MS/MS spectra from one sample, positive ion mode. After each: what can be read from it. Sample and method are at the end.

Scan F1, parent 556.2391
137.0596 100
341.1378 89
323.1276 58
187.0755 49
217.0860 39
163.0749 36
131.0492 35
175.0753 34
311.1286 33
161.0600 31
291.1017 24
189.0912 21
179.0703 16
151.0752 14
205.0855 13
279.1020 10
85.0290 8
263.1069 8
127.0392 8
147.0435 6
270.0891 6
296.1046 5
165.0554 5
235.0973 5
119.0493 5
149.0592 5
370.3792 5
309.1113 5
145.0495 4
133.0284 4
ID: COc1cc(C(O)C2COC(c3ccc(OC4OC(CO)C(O)C(O)C4O)c(OC)c3)C2CO)ccc1O or a close isomer (C26H34O12, [M+NH4]+). Likely class: Lignan glycosides. Estimated probability 0.92. Retention 3.8 min.
Fragment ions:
- 85.0290 C4H5O2+
- 119.0493 C8H7O+
- 127.0392 C6H7O3+
- 131.0492 C9H7O+
- 133.0284 C8H5O2+
- 145.0495 C6H9O4+
- 147.0435 C9H7O2+
- 149.0592 C9H9O2+
- 151.0752 C9H11O2+
- 161.0600 C10H9O2+
- 163.0749 C10H11O2+
- 165.0554 C9H9O3+
- 175.0753 C11H11O2+
- 179.0703 C10H11O3+
- 187.0755 C12H11O2+
- 189.0912 C12H13O2+
- 205.0855 C12H13O3+
- 217.0860 C13H13O3+
- 235.0973 C13H15O4+
- 263.1069 C18H15O2+
- 279.1020 C18H15O3+
- 291.1017 C19H15O3+
Possible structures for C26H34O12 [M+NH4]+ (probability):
- olivil 4-O-glucopyranoside, COc1cc(CC2(O)COC(c3ccc(OC4OC(CO)C(O)C(O)C4O)c(OC)c3)C2CO)ccc1O: 8%
- COc1cc(C(O)C2COC(c3ccc(OC4OC(CO)C(O)C(O)C4O)c(OC)c3)C2CO)ccc1O: 8%
- Olivil 4'-O-glucoside, COc1cc(C2OCC(O)(Cc3ccc(OC4OC(CO)C(O)C(O)C4O)c(OC)c3)C2CO)ccc1O: 6%
- COc1cc2c(cc1O)CC(O)(CO)C(CO)C2c1ccc(OC2OC(CO)C(O)C(O)C2O)c(OC)c1: 5%
- Tanegoside (Not validated), COc1cc(C2OCC(C(OC3OC(CO)C(O)C(O)C3O)c3ccc(O)c(OC)c3)C2CO)ccc1O: 4%
- other: 69%

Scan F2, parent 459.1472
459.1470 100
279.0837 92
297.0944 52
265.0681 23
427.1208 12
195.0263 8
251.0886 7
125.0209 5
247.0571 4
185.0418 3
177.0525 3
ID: Ion C18H28NaO12+, likely [M+Na]+ of C18H28O12; structure open. Estimated probability 0.97. Retention 3.8 min.
Fragment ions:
- 125.0209 C4H6NaO3+
- 195.0263 C7H8NaO5+
- 247.0571 C11H12NaO5+
- 251.0886 C11H16NaO5+
- 265.0681 C11H14NaO6+
- 279.0837 C12H16NaO6+
- 297.0944 C12H18NaO7+
- 427.1208 C17H24NaO11+ loss of CH4O
- 459.1470 precursor

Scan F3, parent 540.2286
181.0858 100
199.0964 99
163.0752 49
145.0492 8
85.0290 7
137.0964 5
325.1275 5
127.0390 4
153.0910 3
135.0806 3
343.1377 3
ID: Ion C22H38NO14+, likely [M+NH4]+ of C22H34O14; structure open. Estimated probability 0.99. Retention 3.8 min.
Fragment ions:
- 85.0290 C4H5O2+
- 137.0964 C9H13O+
- 145.0492 C6H9O4+
- 163.0752 C10H11O2+
- 181.0858 C10H13O3+
- 199.0964 C10H15O4+
Possible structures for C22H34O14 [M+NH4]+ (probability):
- CC1CCC2C(C(=O)OC3OC(CO)C(O)C(O)C3O)=COC(OC3OC(CO)C(O)C(O)C3O)C12: 17%
- CC1CCC2C(C(=O)O)=COC(OC3OC(COC4OC(CO)C(O)C(O)C4O)C(O)C(O)C3O)C12: 11%
- other: 72%

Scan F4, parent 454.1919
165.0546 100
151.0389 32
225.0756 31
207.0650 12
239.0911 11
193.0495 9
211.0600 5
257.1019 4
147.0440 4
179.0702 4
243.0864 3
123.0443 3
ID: Ion C18H32NO12+, likely [M+NH4]+ of C18H28O12; structure open. Likely class: Prenol lipids. Estimated probability 0.99. Retention 3.8 min.
Fragment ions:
- 147.0440 C9H7O2+
- 151.0389 C8H7O3+
- 165.0546 C9H9O3+
- 193.0495 C10H9O4+
- 207.0650 C11H11O4+
- 211.0600 C10H11O5+
- 225.0756 C11H13O5+
- 239.0911 C12H15O5+
- 257.1019 C12H17O6+
Possible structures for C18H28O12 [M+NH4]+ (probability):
- Alpigenoside, COC(=O)CC1C(C(=O)OC)=COC(OC2OC(CO)C(O)C(O)C2O)C1C(C)O: 15%
- COC1OC(OC2OC(CO)C(O)C(O)C2O)C2C(=C1OC(C)=O)CC(O)C2(C)O: 7%
- other: 78%

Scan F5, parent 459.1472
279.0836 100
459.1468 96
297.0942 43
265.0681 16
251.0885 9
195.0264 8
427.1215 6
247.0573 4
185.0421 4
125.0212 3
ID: Ion C18H28NaO12+, likely [M+Na]+ of C18H28O12; structure open. Likely class: Prenol lipids. Estimated probability 0.96. Retention 3.8 min.
Fragment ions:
- 195.0264 C7H8NaO5+
- 247.0573 C11H12NaO5+
- 251.0885 C11H16NaO5+
- 265.0681 C11H14NaO6+
- 279.0836 C12H16NaO6+
- 297.0942 C12H18NaO7+
- 427.1215 C17H24NaO11+ loss of CH4O
- 459.1468 precursor

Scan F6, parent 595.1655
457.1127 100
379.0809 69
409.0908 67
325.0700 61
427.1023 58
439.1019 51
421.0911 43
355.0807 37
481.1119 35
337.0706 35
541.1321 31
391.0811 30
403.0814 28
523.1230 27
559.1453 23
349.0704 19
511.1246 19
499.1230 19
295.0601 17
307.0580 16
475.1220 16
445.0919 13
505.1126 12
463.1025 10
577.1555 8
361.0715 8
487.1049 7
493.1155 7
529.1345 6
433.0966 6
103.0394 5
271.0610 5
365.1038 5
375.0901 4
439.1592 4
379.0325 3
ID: Vicenin 2, C27H30O15, [M+H]+, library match (level 2). SMILES O=c1cc(-c2ccc(O)cc2)oc2c(C3OC(CO)C(O)C(O)C3O)c(O)c(C3OC(CO)C(O)C(O)C3O)c(O)c12. Retention 3.8 min.
Fragment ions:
- 295.0601 C17H11O5+
- 325.0700 C18H13O6+
- 337.0706 C19H13O6+
- 355.0807 C19H15O7+
- 427.1023 C22H19O9+
- 433.0966 C17H21O13+
- 445.0919 C25H17O8+
- 457.1127 C23H21O10+
- 463.1025 C25H19O9+
- 481.1119 C25H21O10+
- 499.1230 C25H23O11+ loss of C2H8O4
- 505.1126 C27H21O10+ loss of H10O5
- 511.1246 C26H23O11+ loss of CH8O4
- 523.1230 C27H23O11+ loss of H8O4
- 559.1453 C27H27O13+ loss of 2 H2O

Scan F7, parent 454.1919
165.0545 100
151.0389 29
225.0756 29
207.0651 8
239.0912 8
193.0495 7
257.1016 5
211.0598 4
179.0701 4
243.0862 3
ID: Ion C18H32NO12+, likely [M+NH4]+ of C18H28O12; structure open. Likely class: Prenol lipids. Estimated probability 0.99. Retention 3.8 min.
Fragment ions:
- 151.0389 C8H7O3+
- 165.0545 C9H9O3+
- 193.0495 C10H9O4+
- 207.0651 C11H11O4+
- 211.0598 C10H11O5+
- 225.0756 C11H13O5+
- 239.0912 C12H15O5+
- 257.1016 C12H17O6+
Possible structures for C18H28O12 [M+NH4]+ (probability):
- Alpigenoside, COC(=O)CC1C(C(=O)OC)=COC(OC2OC(CO)C(O)C(O)C2O)C1C(C)O: 15%
- COC1OC(OC2OC(CO)C(O)C(O)C2O)C2C(=C1OC(C)=O)CC(O)C2(C)O: 7%
- other: 78%

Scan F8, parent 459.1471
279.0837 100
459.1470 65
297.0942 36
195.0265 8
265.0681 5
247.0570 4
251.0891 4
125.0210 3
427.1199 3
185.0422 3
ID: Ion C18H28NaO12+, likely [M+Na]+ of C18H28O12; structure open. Likely class: Prenol lipids. Estimated probability 0.99. Retention 3.8 min.
Fragment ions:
- 195.0265 C7H8NaO5+
- 247.0570 C11H12NaO5+
- 251.0891 C11H16NaO5+
- 265.0681 C11H14NaO6+
- 279.0837 C12H16NaO6+
- 297.0942 C12H18NaO7+
- 459.1470 precursor
Possible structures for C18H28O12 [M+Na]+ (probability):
- COC1OC(OC2OC(CO)C(O)C(O)C2O)C2C(=C1OC(C)=O)CC(O)C2(C)O: 9%
- C=CC1C(OC2OC(CO)C(O)C(O)C2O)OC=C(C(=O)OC)C1(O)C(OC)OC (in silico): 4%
- other: 87%

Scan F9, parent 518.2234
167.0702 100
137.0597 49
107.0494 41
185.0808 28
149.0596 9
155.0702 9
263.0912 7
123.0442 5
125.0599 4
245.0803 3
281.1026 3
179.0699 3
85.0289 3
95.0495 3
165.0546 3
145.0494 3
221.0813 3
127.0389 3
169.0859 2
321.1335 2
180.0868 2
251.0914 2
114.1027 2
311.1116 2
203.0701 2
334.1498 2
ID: Ion C23H36NO12+, likely [M+NH4]+ of C23H32O12; structure open. Estimated probability 0.98. Retention 3.8 min.
Fragment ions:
- 107.0494 C7H7O+
- 123.0442 C7H7O2+
- 149.0596 C9H9O2+
- 155.0702 C8H11O3+
- 167.0702 C9H11O3+
- 185.0808 C9H13O4+
- 263.0912 C14H15O5+

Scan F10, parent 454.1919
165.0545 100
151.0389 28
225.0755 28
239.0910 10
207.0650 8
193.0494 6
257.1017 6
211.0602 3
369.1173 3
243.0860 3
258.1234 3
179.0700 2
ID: Ion C18H32NO12+, likely [M+NH4]+ of C18H28O12; structure open. Likely class: Prenol lipids. Estimated probability 0.99. Retention 3.8 min.
Fragment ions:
- 151.0389 C8H7O3+
- 165.0545 C9H9O3+
- 193.0494 C10H9O4+
- 207.0650 C11H11O4+
- 225.0755 C11H13O5+
- 239.0910 C12H15O5+
- 257.1017 C12H17O6+
Possible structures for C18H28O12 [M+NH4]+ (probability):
- Alpigenoside, COC(=O)CC1C(C(=O)OC)=COC(OC2OC(CO)C(O)C(O)C2O)C1C(C)O: 15%
- COC1OC(OC2OC(CO)C(O)C(O)C2O)C2C(=C1OC(C)=O)CC(O)C2(C)O: 7%
- other: 78%

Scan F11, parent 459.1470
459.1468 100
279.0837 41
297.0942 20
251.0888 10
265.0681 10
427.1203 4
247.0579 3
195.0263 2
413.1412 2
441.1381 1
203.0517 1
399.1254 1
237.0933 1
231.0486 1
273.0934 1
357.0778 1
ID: Ion C18H28NaO12+, likely [M+Na]+ of C18H28O12; structure open. Estimated probability 0.95. Retention 3.8 min.
Fragment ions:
- 195.0263 C7H8NaO5+
- 247.0579 C11H12NaO5+
- 251.0888 C11H16NaO5+
- 265.0681 C11H14NaO6+
- 279.0837 C12H16NaO6+
- 297.0942 C12H18NaO7+
- 413.1412 C17H26NaO10+ loss of CH2O2
- 427.1203 C17H24NaO11+ loss of CH4O
- 459.1468 precursor

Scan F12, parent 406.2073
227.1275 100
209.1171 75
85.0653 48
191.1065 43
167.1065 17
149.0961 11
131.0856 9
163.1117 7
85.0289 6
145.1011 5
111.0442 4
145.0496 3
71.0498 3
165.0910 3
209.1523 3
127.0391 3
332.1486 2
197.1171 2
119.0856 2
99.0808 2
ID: Putatively 12:4+3O fatty acyl hexoside (C18H28O9, [M+NH4]+): O=C(O)CC1CCC(=O)C1CC=CCCOC1OC(CO)C(O)C(O)C1O Stereochemistry is not determined. (Lipids and lipid-like molecules / Fatty Acyls). Retention 3.9 min.
Fragment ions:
- 71.0498 C4H7O+
- 85.0289 C4H5O2+
- 85.0653 C5H9O+
- 99.0808 C6H11O+
- 111.0442 C6H7O2+
- 127.0391 C6H7O3+
- 131.0856 C10H11+
- 145.0496 C6H9O4+
- 145.1011 C11H13+
- 149.0961 C10H13O+
- 163.1117 C11H15O+
- 165.0910 C10H13O2+
- 167.1065 C10H15O2+
- 191.1065 C12H15O2+
- 197.1171 C11H17O3+
- 209.1171 C12H17O3+
- 227.1275 C12H19O4+

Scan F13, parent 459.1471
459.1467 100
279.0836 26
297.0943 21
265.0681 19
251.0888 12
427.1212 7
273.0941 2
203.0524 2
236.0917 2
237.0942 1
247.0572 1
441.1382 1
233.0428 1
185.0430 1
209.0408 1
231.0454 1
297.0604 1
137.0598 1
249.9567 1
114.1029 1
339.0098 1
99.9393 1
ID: Ion C18H28NaO12+, likely [M+Na]+ of C18H28O12; structure open. Likely class: Prenol lipids. Estimated probability 0.95. Retention 3.9 min.
Fragment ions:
- 185.0430 C6H10NaO5+
- 203.0524 C6H12NaO6+
- 233.0428 C10H10NaO5+
- 247.0572 C11H12NaO5+
- 251.0888 C11H16NaO5+
- 265.0681 C11H14NaO6+
- 273.0941 C10H18NaO7+
- 279.0836 C12H16NaO6+
- 297.0943 C12H18NaO7+
- 427.1212 C17H24NaO11+ loss of CH4O
- 459.1467 precursor

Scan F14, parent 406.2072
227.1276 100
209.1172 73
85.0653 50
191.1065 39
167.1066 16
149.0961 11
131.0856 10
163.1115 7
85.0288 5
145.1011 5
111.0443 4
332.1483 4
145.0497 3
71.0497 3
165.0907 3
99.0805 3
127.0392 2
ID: Level 2: 12:4+3O fatty acyl hexoside | C18H28O9 | [M+NH4]+ | O=C(O)CC1CCC(=O)C1CC=CCCOC1OC(CO)C(O)C(O)C1O A positional isomer or stereoisomer could give the same spectrum. Compound class: Lipids and lipid-like molecules / Fatty Acyls. Retention 3.9 min.
Fragment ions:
- 71.0497 C4H7O+
- 85.0288 C4H5O2+
- 85.0653 C5H9O+
- 99.0805 C6H11O+
- 111.0443 C6H7O2+
- 127.0392 C6H7O3+
- 131.0856 C10H11+
- 145.0497 C6H9O4+
- 145.1011 C11H13+
- 149.0961 C10H13O+
- 163.1115 C11H15O+
- 165.0907 C10H13O2+
- 167.1066 C10H15O2+
- 191.1065 C12H15O2+
- 209.1172 C12H17O3+
- 227.1276 C12H19O4+

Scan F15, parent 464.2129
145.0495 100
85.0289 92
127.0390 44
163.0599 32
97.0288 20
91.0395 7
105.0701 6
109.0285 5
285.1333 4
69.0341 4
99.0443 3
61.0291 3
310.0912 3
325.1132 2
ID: Ion C20H34NO11+, likely [M+NH4]+ of C20H30O11; structure open. Likely class: Organooxygen compounds. Estimated probability 1.00. Retention 3.9 min.
Fragment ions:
- 69.0341 C4H5O+
- 85.0289 C4H5O2+
- 91.0395 C3H7O3+
- 97.0288 C5H5O2+
- 105.0701 C8H9+
- 109.0285 C6H5O2+
- 127.0390 C6H7O3+
- 145.0495 C6H9O4+
- 163.0599 C6H11O5+
- 285.1333 C14H21O6+
Possible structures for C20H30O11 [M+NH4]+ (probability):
- OCC1OC(OCC2OC(OCCc3ccccc3)C(O)C(O)C2O)C(O)C(O)C1O: 13%
- Phenethyl sophoroside, OCC1OC(OC2C(OCCc3ccccc3)OC(CO)C(O)C2O)C(O)C(O)C1O: 7%
- other: 80%

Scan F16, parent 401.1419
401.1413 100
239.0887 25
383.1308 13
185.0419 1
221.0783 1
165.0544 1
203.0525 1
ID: Ion C16H26NaO10+, likely [M+Na]+ of C16H26O10; structure open. Estimated probability 0.99. Retention 3.9 min.
Fragment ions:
- 165.0544 C9H9O3+
- 185.0419 C6H10NaO5+
- 221.0783 C10H14NaO4+
- 239.0887 C10H16NaO5+
- 383.1308 C16H24NaO9+ loss of H2O
- 401.1413 precursor

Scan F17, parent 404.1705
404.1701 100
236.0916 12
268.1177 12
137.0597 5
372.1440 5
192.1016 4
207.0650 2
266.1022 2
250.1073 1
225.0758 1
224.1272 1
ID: Ion formula C21H26NO7+; adduct and structure open. Estimated probability 0.99. Retention 3.9 min.
Fragment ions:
- 192.1016 C11H14NO2+
- 207.0650 C11H11O4+
- 224.1272 C12H18NO3+
- 225.0758 C11H13O5+
- 236.0916 C12H14NO4+
- 250.1073 C13H16NO4+
- 266.1022 C13H16NO5+
- 268.1177 C13H18NO5+
- 372.1440 C20H22NO6+ loss of CH4O
- 404.1701 precursor

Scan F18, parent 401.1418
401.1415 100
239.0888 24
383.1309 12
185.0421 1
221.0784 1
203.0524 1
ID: Ion C16H26NaO10+, likely [M+Na]+ of C16H26O10; structure open. Estimated probability 0.99. Retention 3.9 min.
Fragment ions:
- 185.0421 C6H10NaO5+
- 203.0524 C6H12NaO6+
- 221.0784 C10H14NaO4+
- 239.0888 C10H16NaO5+
- 383.1309 C16H24NaO9+ loss of H2O
- 401.1415 precursor

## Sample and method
Source: Olea europaea
Instrument: Orbitrap Fusion
Sample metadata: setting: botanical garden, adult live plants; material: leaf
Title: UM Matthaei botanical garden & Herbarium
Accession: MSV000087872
